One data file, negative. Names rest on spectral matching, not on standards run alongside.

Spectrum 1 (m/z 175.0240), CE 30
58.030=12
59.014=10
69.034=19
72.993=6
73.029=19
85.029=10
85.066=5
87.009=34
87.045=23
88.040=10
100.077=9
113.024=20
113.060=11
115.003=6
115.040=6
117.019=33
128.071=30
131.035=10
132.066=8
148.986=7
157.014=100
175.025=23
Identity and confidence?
Ion formula C6H7O6-; adduct and structure open. RT = 0.6 min.
Annotated peaks: 175.025 = precursor; 157.014 = C6H5O5-; 131.035 = C5H7O4-; 117.019 = C4H5O4-; 115.003 = C4H3O4-; 113.024 = C5H5O3-; 87.045 = C4H7O2-; 87.009 = C3H3O3-; 85.029 = C4H5O2-; 73.029 = C3H5O2-; 72.993 = C2HO3-; 69.034 = C4H5O-; 59.014 = C2H3O2-

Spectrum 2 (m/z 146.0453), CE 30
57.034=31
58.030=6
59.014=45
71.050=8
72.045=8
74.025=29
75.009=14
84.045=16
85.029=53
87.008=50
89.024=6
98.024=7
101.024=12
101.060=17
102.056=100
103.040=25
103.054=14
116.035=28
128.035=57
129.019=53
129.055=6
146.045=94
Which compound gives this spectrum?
Ion formula C5H8NO4-; adduct and structure open. Likely class: Carboxylic acids and derivatives. May be an in-source fragment. RT = 0.5 min.
Annotated peaks: 146.045 = precursor; 129.019 = C5H5O4-; 128.035 = C5H6NO3-; 116.035 = C4H6NO3-; 103.040 = C4H7O3-; 102.056 = C4H8NO2-; 101.024 = C4H5O3-; 98.024 = C4H4NO2-; 89.024 = C3H5O3-; 87.008 = C3H3O3-; 85.029 = C4H5O2-; 84.045 = C4H6NO-; 75.009 = C2H3O3-; 74.025 = C2H4NO2-; 72.045 = C3H6NO-; 71.050 = C4H7O-; 59.014 = C2H3O2-; 58.030 = C2H4NO-; 57.034 = C3H5O-

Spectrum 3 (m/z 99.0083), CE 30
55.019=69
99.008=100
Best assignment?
Likely formula C4H4O3 ([M-H]-, ion C4H3O3-). RT = 0.5 min.
Ranked candidates for C4H4O3 [M-H]-: 23% Succinic anhydride, O=C1CCC(=O)O1; 5% 2-hydroxybuta-2,3-dienoic acid, C=C=C(O)C(=O)O; 72% something else
Annotated peaks: 99.008 = precursor; 55.019 = C3H3O-

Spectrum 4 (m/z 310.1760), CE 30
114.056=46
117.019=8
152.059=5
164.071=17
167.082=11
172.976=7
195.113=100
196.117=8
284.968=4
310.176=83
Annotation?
Tentative: Val-pro-pro (C15H25N3O4, [M-H]-), CC(C)C(N)C(=O)N1CCCC1C(=O)N1CCCC1C(=O)O, or a close isomer. (Organic Polymers > Polypeptides). RT = 0.5 min.
Annotated peaks: 310.176 = precursor; 195.113 = C10H15N2O2-; 167.082 = C8H11N2O2-; 114.056 = C5H8NO2-

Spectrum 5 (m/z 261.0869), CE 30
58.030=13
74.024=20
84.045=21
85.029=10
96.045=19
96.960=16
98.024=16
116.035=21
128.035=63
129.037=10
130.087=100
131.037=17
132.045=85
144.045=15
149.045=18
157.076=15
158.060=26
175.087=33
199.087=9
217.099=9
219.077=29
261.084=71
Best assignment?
No annotation. RT = 0.6 min

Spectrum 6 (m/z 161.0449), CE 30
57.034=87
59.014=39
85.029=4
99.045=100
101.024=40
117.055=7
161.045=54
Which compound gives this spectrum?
Putatively Meglutol (C6H10O5, [M-H]-): CC(O)(CC(=O)O)CC(=O)O. (Lipids and lipid-like molecules > Fatty Acyls). RT = 0.5 min.
Annotated peaks: 161.045 = precursor; 117.055 = C5H9O3-; 101.024 = C4H5O3- (piece *C(C)(O)CC(=O)O); 99.045 = C5H7O2-; 59.014 = C2H3O2- acetate or sugar cross-ring ion; 57.034 = C3H5O-

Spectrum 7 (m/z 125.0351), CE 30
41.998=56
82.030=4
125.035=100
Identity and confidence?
Likely formula C5H6N2O2 ([M-H]-, ion C5H5N2O2-). RT = 0.5 min.
Ranked candidates for C5H6N2O2 [M-H]-: 30% Thymine, Cc1cnc(O)nc1O; 12% 6-methyl-1H-pyrimidine-2,4-dione, Cc1cc(=O)[nH]c(=O)[nH]1; 7% 4-ethenyl-5-hydroxy-1,3-dihydroimidazol-2-one, C=Cc1[nH]c(=O)[nH]c1O; 51% something else
Annotated peaks: 125.035 = precursor; 82.030 = C4H4NO-; 41.998 = CNO-

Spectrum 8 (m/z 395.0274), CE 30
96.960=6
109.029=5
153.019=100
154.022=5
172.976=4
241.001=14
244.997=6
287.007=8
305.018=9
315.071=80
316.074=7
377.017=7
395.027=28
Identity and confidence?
Likely formula C13H16O12S ([M-H]-, ion C13H15O12S-). RT = 0.5 min.
Annotated peaks: 395.027 = precursor; 377.017 = C13H13O11S-; 315.071 = C13H15O9-; 287.007 = C7H11O10S-; 244.997 = C5H9O9S-; 241.001 = C6H9O8S-; 172.976 = C2H5O7S-; 153.019 = C7H5O4-; 109.029 = C6H5O2-; 96.960 = HO4S-

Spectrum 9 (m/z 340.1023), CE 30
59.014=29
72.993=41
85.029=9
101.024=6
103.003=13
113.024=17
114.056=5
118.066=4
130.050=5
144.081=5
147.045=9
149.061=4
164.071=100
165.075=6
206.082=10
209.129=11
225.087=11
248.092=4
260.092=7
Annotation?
Likely formula C15H19NO8 ([M-H]-, ion C15H18NO8-). RT = 0.5 min.
Ranked candidates for C15H19NO8 [M-H]-: 10% O=C(O)C(Cc1ccccc1)NCC(=O)C(O)C(O)C(O)C(=O)O; 90% something else
Annotated peaks: 260.092 = C14H14NO4-; 248.092 = C13H14NO4-; 206.082 = C11H12NO3-; 164.071 = C9H10NO2-; 149.061 = C9H9O2-; 147.045 = C9H7O2-; 144.081 = C10H10N-; 130.050 = C5H8NO3-; 118.066 = C8H8N-; 114.056 = C5H8NO2-; 113.024 = C5H5O3-; 103.003 = C3H3O4-; 101.024 = C4H5O3-; 85.029 = C4H5O2-; 72.993 = C2HO3-; 59.014 = C2H3O2-

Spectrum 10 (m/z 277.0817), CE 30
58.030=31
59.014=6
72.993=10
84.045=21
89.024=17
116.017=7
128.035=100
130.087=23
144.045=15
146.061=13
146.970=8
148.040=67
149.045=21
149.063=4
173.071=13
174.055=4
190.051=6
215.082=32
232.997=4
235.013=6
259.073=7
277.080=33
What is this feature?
Likely formula C13H14N2O5 ([M-H]-, ion C13H13N2O5-). RT = 0.5 min.
Annotated peaks: 277.080 = precursor; 215.082 = C12H11N2O2-; 190.051 = C10H8NO3-; 174.055 = C10H8NO2-; 173.071 = C10H9N2O-; 148.040 = C8H6NO2-; 146.061 = C9H8NO-; 144.045 = C9H6NO-; 128.035 = C5H6NO3-; 89.024 = C3H5O3-; 84.045 = C4H6NO-; 72.993 = C2HO3-; 59.014 = C2H3O2-; 58.030 = C2H4NO-

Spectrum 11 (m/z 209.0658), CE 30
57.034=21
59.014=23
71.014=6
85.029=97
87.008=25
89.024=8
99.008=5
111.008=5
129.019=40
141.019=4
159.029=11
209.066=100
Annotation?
Ion formula C7H13O7-; adduct and structure open. RT = 0.5 min.
Annotated peaks: 209.066 = precursor; 159.029 = C6H7O5-; 141.019 = C6H5O4-; 129.019 = C5H5O4-; 111.008 = C5H3O3-; 99.008 = C4H3O3-; 89.024 = C3H5O3-; 87.008 = C3H3O3-; 85.029 = C4H5O2-; 71.014 = C3H3O2-; 59.014 = C2H3O2-; 57.034 = C3H5O-

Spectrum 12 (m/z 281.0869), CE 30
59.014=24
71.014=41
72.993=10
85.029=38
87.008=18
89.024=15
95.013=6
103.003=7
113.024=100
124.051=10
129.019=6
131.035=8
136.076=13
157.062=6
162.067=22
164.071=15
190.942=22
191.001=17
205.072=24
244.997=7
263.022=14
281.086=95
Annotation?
Ion formula C10H17O9-; adduct and structure open. RT = 0.5 min.
Annotated peaks: 281.086 = precursor; 205.072 = C8H13O6-; 131.035 = C5H7O4-; 129.019 = C5H5O4-; 113.024 = C5H5O3-; 103.003 = C3H3O4-; 95.013 = C5H3O2-; 89.024 = C3H5O3-; 87.008 = C3H3O3-; 85.029 = C4H5O2-; 72.993 = C2HO3-; 71.014 = C3H3O2-; 59.014 = C2H3O2-

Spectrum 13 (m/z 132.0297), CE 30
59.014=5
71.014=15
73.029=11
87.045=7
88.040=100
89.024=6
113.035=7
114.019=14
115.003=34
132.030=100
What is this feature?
Ion formula C4H6NO4-; adduct and structure open. RT = 0.5 min.
Annotated peaks: 132.030 = precursor; 115.003 = C4H3O4-; 114.019 = C4H4NO3-; 89.024 = C3H5O3-; 88.040 = C3H6NO2-; 73.029 = C3H5O2-; 71.014 = C3H3O2-; 59.014 = C2H3O2-

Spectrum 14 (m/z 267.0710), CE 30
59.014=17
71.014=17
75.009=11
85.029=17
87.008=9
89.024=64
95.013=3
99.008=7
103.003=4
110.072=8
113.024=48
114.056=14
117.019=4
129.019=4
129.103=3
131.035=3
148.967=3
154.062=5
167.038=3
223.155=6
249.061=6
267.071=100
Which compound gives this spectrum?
Ion formula C9H15O9-; adduct and structure open. RT = 0.4 min.
Annotated peaks: 267.071 = precursor; 249.061 = C9H13O8-; 131.035 = C5H7O4-; 129.019 = C5H5O4-; 117.019 = C4H5O4-; 113.024 = C5H5O3-; 103.003 = C3H3O4-; 99.008 = C4H3O3-; 95.013 = C5H3O2-; 89.024 = C3H5O3-; 87.008 = C3H3O3-; 85.029 = C4H5O2-; 75.009 = C2H3O3-; 71.014 = C3H3O2-; 59.014 = C2H3O2-

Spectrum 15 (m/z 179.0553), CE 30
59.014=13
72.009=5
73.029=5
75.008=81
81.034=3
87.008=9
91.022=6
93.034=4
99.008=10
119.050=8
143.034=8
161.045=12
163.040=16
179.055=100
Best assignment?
Ion formula C6H11O6-; adduct and structure open. RT = 0.5 min.
Annotated peaks: 179.055 = precursor; 161.045 = C6H9O5-; 143.034 = C6H7O4-; 99.008 = C4H3O3-; 87.008 = C3H3O3-; 81.034 = C5H5O-; 75.008 = C2H3O3-; 73.029 = C3H5O2-; 59.014 = C2H3O2-

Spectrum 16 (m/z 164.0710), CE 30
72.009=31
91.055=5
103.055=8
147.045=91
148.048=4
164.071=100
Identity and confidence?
Ion formula C9H10NO2-; adduct and structure open. Likely class: Carboxylic acids and derivatives. RT = 0.5 min.
Annotated peaks: 164.071 = precursor; 147.045 = C9H7O2-; 103.055 = C8H7-; 91.055 = C7H7-; 72.009 = C2H2NO2-

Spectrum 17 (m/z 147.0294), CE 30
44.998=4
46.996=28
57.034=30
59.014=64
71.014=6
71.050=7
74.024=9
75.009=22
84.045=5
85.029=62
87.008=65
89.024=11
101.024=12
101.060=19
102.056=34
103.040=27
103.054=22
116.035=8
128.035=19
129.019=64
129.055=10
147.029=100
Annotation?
Ion formula C5H7O5-; adduct and structure open. RT = 0.5 min.
Annotated peaks: 147.029 = precursor; 129.019 = C5H5O4-; 103.040 = C4H7O3-; 101.024 = C4H5O3-; 89.024 = C3H5O3-; 87.008 = C3H3O3-; 85.029 = C4H5O2-; 75.009 = C2H3O3-; 71.014 = C3H3O2-; 59.014 = C2H3O2-; 57.034 = C3H5O-; 44.998 = CHO2-

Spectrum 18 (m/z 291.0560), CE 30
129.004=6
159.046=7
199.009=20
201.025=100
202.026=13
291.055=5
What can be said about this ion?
Unassigned. RT = 0.4 min

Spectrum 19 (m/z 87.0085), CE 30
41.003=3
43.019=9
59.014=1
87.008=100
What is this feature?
Ion formula C3H3O3-; adduct and structure open. RT = 0.4 min.
Annotated peaks: 87.008 = precursor; 59.014 = C2H3O2-; 43.019 = C2H3O-; 41.003 = C2HO-

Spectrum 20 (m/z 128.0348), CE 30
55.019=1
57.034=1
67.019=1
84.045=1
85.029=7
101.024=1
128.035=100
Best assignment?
Ion formula C5H6NO3-; adduct and structure open. May be an in-source fragment. RT = 0.5 min.
Annotated peaks: 128.035 = precursor; 101.024 = C4H5O3-; 85.029 = C4H5O2-; 84.045 = C4H6NO-; 67.019 = C4H3O-; 57.034 = C3H5O-; 55.019 = C3H3O-

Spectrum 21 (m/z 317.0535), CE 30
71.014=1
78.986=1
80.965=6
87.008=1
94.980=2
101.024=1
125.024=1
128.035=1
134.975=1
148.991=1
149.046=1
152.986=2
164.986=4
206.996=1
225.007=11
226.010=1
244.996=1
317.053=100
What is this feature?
Ion formula C9H17O10S-; adduct and structure open. RT = 0.5 min.
Annotated peaks: 317.053 = precursor; 244.996 = C5H9O9S-; 225.007 = C6H9O7S-; 206.996 = C6H7O6S-; 164.986 = C4H5O5S-; 152.986 = C3H5O5S-; 149.046 = C5H9O5-; 148.991 = C4H5O4S-; 134.975 = C3H3O4S-; 125.024 = C6H5O3-; 101.024 = C4H5O3-; 94.980 = CH3O3S-; 87.008 = C3H3O3-; 80.965 = HO3S-; 78.986 = CH3O2S-; 71.014 = C3H3O2-

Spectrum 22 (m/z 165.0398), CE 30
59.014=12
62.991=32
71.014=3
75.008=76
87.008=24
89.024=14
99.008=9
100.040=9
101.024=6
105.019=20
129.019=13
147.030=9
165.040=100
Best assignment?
Ion formula C5H9O6-; adduct and structure open. Likely class: Organooxygen compounds. RT = 0.4 min.
Annotated peaks: 165.040 = precursor; 147.030 = C5H7O5-; 129.019 = C5H5O4-; 105.019 = C3H5O4-; 101.024 = C4H5O3-; 99.008 = C4H3O3-; 89.024 = C3H5O3-; 87.008 = C3H3O3-; 75.008 = C2H3O3-; 71.014 = C3H3O2-; 59.014 = C2H3O2-

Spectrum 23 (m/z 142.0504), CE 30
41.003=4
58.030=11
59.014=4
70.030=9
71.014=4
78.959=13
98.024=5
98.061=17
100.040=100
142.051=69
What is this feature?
Likely formula C6H9NO3 ([M-H]-, ion C6H8NO3-). Likely class: Carboxylic acids and derivatives. RT = 0.6 min.
Ranked candidates for C6H9NO3 [M-H]-: 18% 1-acetylazetidine-2-carboxylic acid, CC(=O)N1CCC1C(=O)O; 6% 1-acetamidocyclopropane-1-carboxylic acid, CC(=O)NC1(C(=O)O)CC1; 4% 2-acetamidobut-2-enoic acid, CC=C(NC(C)=O)C(=O)O; 72% something else
Annotated peaks: 142.051 = precursor; 100.040 = C4H6NO2-; 98.061 = C5H8NO-; 98.024 = C4H4NO2-; 71.014 = C3H3O2-; 70.030 = C3H4NO-; 59.014 = C2H3O2-; 58.030 = C2H4NO-; 41.003 = C2HO-

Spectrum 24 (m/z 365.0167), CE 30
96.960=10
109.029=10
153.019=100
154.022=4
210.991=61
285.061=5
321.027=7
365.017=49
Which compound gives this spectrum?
Ion formula C12H13O11S-; adduct and structure open. RT = 0.5 min.
Annotated peaks: 365.017 = precursor; 321.027 = C11H13O9S-; 285.061 = C12H13O8-; 210.991 = C5H7O7S-; 153.019 = C7H5O4-; 109.029 = C6H5O2-; 96.960 = HO4S-

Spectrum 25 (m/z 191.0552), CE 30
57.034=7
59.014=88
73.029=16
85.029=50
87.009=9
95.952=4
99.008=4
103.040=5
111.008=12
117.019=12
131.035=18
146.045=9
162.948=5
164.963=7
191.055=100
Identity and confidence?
Ion formula C7H11O6-; adduct and structure open. RT = 0.5 min.
Annotated peaks: 191.055 = precursor; 131.035 = C5H7O4-; 117.019 = C4H5O4-; 111.008 = C5H3O3-; 103.040 = C4H7O3-; 99.008 = C4H3O3-; 87.009 = C3H3O3-; 85.029 = C4H5O2-; 73.029 = C3H5O2-; 59.014 = C2H3O2-; 57.034 = C3H5O-

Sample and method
Organism or sample type: Medicago sativa (alfalfa silage)
Acquired on: Thermo Orbitrap Exploris 120
Preparation in this study: Freeze-dried silage extracted with methanol:acetonitrile:water (2:2:1) with internal standards, sonicated. Kinetex C18 UPLC, Orbitrap Exploris 120, positive and negative ESI, data-dependent MS/MS.
Material: alfalfa silage
Treatment: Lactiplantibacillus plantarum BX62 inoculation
Method: negative mode
Run details: factor: BX62 inoculation; sample source: BX62 Silage
Data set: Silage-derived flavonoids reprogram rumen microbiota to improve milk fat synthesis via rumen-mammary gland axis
